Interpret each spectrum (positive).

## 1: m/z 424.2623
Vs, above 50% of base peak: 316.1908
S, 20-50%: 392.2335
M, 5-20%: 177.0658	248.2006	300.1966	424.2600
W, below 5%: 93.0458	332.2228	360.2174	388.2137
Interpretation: Ion formula C25H34N3O3+; adduct and structure open. Estimated probability 1.00. Retention 43.8 min.
Annotated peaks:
- m/z 177.0658 C9H9N2O2+
- m/z 248.2006 C16H26NO+
- m/z 300.1966 C19H26NO2+
- m/z 316.1908 C19H26NO3+
- m/z 392.2335 C24H30N3O2+ loss of CH4O
- m/z 424.2600 C25H34N3O3+ (precursor)

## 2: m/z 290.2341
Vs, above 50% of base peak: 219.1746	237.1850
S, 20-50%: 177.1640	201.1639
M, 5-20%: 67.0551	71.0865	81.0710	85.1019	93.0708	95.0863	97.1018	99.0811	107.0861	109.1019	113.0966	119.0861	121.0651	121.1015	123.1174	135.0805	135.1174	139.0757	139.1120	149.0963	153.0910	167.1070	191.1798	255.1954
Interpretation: C15H32NO4+; most likely C15H28O4 as [M+NH4]+. No structure assigned. Estimated probability 0.99. Retention 43.7 min.
Annotated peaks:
- m/z 67.0551 C5H7+
- m/z 71.0865 C5H11+
- m/z 81.0710 C6H9+
- m/z 85.1019 C6H13+
- m/z 93.0708 C7H9+
- m/z 95.0863 C7H11+
- m/z 97.1018 C7H13+
- m/z 99.0811 C6H11O+
- m/z 107.0861 C8H11+
- m/z 109.1019 C8H13+
- m/z 113.0966 C7H13O+
- m/z 119.0861 C9H11+
- m/z 121.0651 C8H9O+
- m/z 121.1015 C9H13+
- m/z 123.1174 C9H15+
- m/z 135.0805 C9H11O+
- m/z 135.1174 C10H15+
- m/z 139.0757 C8H11O2+
- m/z 139.1120 C9H15O+
- m/z 149.0963 C10H13O+
- m/z 153.0910 C9H13O2+
- m/z 177.1640 C13H21+
- m/z 191.1798 C14H23+ loss of CH9NO4
- m/z 201.1639 C15H21+ loss of H11NO4
- m/z 219.1746 C15H23O+ loss of H9NO3
- m/z 237.1850 C15H25O2+ loss of 2 H2O + NH3
- m/z 255.1954 C15H27O3+ loss of H2O + NH3

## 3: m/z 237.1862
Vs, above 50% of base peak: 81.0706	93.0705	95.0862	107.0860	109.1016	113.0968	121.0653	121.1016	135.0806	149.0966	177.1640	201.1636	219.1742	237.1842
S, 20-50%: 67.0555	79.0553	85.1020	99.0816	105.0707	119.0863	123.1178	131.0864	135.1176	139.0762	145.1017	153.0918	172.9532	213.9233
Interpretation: Ion formula C15H25O2+; adduct and structure open. Estimated probability 1.00. Co-elutes with scan 2, which gives this ion as a fragment: possibly formed in the source. Retention 43.7 min.
Annotated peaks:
- m/z 79.0553 C6H7+
- m/z 81.0706 C6H9+
- m/z 85.1020 C6H13+
- m/z 93.0705 C7H9+
- m/z 95.0862 C7H11+
- m/z 99.0816 C6H11O+
- m/z 105.0707 C8H9+
- m/z 107.0860 C8H11+
- m/z 109.1016 C8H13+
- m/z 113.0968 C7H13O+
- m/z 119.0863 C9H11+
- m/z 121.0653 C8H9O+
- m/z 121.1016 C9H13+
- m/z 123.1178 C9H15+
- m/z 135.0806 C9H11O+
- m/z 135.1176 C10H15+
- m/z 139.0762 C8H11O2+ loss of C7H14
- m/z 149.0966 C10H13O+ loss of C5H12O
- m/z 153.0918 C9H13O2+ loss of C6H12
- m/z 177.1640 C13H21+ loss of C2H4O2
- m/z 201.1636 C15H21+ loss of 2 H2O
- m/z 219.1742 C15H23O+ loss of H2O
- m/z 237.1842 C15H25O2+ (precursor)

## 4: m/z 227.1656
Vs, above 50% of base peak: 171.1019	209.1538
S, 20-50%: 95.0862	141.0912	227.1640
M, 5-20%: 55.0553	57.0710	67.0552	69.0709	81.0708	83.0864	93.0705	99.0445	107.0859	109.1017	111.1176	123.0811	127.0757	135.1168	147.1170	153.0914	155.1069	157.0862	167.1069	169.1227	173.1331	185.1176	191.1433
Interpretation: Ion formula C13H23O3+; adduct and structure open. Estimated probability 1.00. Retention 43.8 min.
Annotated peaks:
- m/z 55.0553 C4H7+
- m/z 57.0710 C4H9+
- m/z 67.0552 C5H7+
- m/z 69.0709 C5H9+
- m/z 81.0708 C6H9+
- m/z 83.0864 C6H11+
- m/z 93.0705 C7H9+
- m/z 95.0862 C7H11+
- m/z 99.0445 C5H7O2+
- m/z 107.0859 C8H11+
- m/z 109.1017 C8H13+
- m/z 111.1176 C8H15+
- m/z 123.0811 C8H11O+
- m/z 127.0757 C7H11O2+
- m/z 135.1168 C10H15+ loss of C3H8O3
- m/z 141.0912 C8H13O2+ loss of C5H10O
- m/z 147.1170 C11H15+ loss of C2H8O3
- m/z 153.0914 C9H13O2+ loss of C4H10O
- m/z 155.1069 C9H15O2+ loss of C4H8O
- m/z 157.0862 C8H13O3+ loss of C5H10
- m/z 167.1069 C10H15O2+ loss of C3H8O
- m/z 169.1227 C10H17O2+ loss of C3H6O
- m/z 171.1019 C9H15O3+ loss of C4H8
- m/z 173.1331 C13H17+ loss of 3 H2O
- m/z 185.1176 C10H17O3+ loss of C3H6
- m/z 191.1433 C13H19O+ loss of 2 H2O
- m/z 209.1538 C13H21O2+ loss of H2O
- m/z 227.1640 C13H23O3+ (precursor)

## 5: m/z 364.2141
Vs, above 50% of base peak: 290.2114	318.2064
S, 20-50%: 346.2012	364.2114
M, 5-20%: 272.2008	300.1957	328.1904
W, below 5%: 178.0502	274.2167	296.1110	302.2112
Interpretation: C20H30NO5+; most likely C20H29NO5 as [M+H]+. No structure assigned. Estimated probability 0.90. Retention 43.9 min.
Structure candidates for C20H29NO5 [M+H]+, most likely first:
- CCCCCCCCCCCC1=C(O)C(=O)C2=C(NC(C(=O)O)C2)C1=O (in silico): 0.16
- none of these: 0.84
Annotated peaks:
- m/z 272.2008 C18H26NO+ loss of C2H4O4
- m/z 274.2167 C18H28NO+ loss of C2H2O4
- m/z 290.2114 C18H28NO2+ loss of C2H2O3
- m/z 300.1957 C19H26NO2+ loss of CH2O2 + H2O
- m/z 302.2112 C19H28NO2+ loss of CH2O3
- m/z 318.2064 C19H28NO3+ loss of CH2O2
- m/z 328.1904 C20H26NO3+ loss of 2 H2O
- m/z 346.2012 C20H28NO4+ loss of H2O
- m/z 364.2114 C20H30NO5+ (precursor)

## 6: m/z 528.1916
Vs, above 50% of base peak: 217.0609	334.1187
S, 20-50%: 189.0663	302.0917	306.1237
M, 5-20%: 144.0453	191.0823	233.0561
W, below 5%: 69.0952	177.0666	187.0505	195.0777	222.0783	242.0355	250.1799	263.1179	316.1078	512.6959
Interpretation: Unknown. Retention 43.8 min.

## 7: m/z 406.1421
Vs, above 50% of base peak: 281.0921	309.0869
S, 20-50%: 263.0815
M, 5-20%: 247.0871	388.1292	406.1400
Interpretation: C22H20N3O5+; most likely C22H19N3O5 as [M+H]+. No structure assigned. Estimated probability 0.96. Retention 43.7 min.
Structure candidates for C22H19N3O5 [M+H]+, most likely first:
- O=C(O)C1CCCN1C(=O)c1cc2c([nH]c3ccccc32)c(-c2ccc(CO)o2)n1 (in silico): 0.21
- none of these: 0.79
Annotated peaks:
- m/z 247.0871 C16H11N2O+
- m/z 263.0815 C16H11N2O2+
- m/z 281.0921 C16H13N2O3+
- m/z 309.0869 C17H13N2O4+ loss of C5H7NO
- m/z 388.1292 C22H18N3O4+ loss of H2O
- m/z 406.1400 C22H20N3O5+ (precursor)

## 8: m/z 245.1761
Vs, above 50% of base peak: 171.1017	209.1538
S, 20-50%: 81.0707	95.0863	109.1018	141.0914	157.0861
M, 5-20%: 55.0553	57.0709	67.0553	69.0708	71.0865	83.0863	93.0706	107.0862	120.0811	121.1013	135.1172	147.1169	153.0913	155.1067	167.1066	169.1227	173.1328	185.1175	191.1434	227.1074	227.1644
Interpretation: C13H25O4+; most likely C13H24O4 as [M+H]+. No structure assigned. Estimated probability 0.93. Retention 43.8 min.
Annotated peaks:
- m/z 55.0553 C4H7+
- m/z 57.0709 C4H9+
- m/z 67.0553 C5H7+
- m/z 69.0708 C5H9+
- m/z 71.0865 C5H11+
- m/z 81.0707 C6H9+
- m/z 83.0863 C6H11+
- m/z 93.0706 C7H9+
- m/z 95.0863 C7H11+
- m/z 107.0862 C8H11+
- m/z 109.1018 C8H13+
- m/z 121.1013 C9H13+
- m/z 135.1172 C10H15+
- m/z 141.0914 C8H13O2+
- m/z 147.1169 C11H15+ loss of C2H10O4
- m/z 155.1067 C9H15O2+ loss of C4H10O2
- m/z 157.0861 C8H13O3+ loss of C5H12O
- m/z 167.1066 C10H15O2+ loss of C3H10O2
- m/z 169.1227 C10H17O2+ loss of C3H8O2
- m/z 171.1017 C9H15O3+ loss of C4H10O
- m/z 173.1328 C13H17+ loss of H8O4
- m/z 185.1175 C10H17O3+ loss of C3H8O
- m/z 191.1434 C13H19O+ loss of 3 H2O
- m/z 209.1538 C13H21O2+ loss of 2 H2O
- m/z 227.1644 C13H23O3+ loss of H2O

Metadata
Species: Streptomyces coelicolor
MS platform: Diones UltiMate 3000
Preparation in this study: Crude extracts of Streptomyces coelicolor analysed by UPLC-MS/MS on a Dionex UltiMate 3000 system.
Project: Streptomyces data August 2019
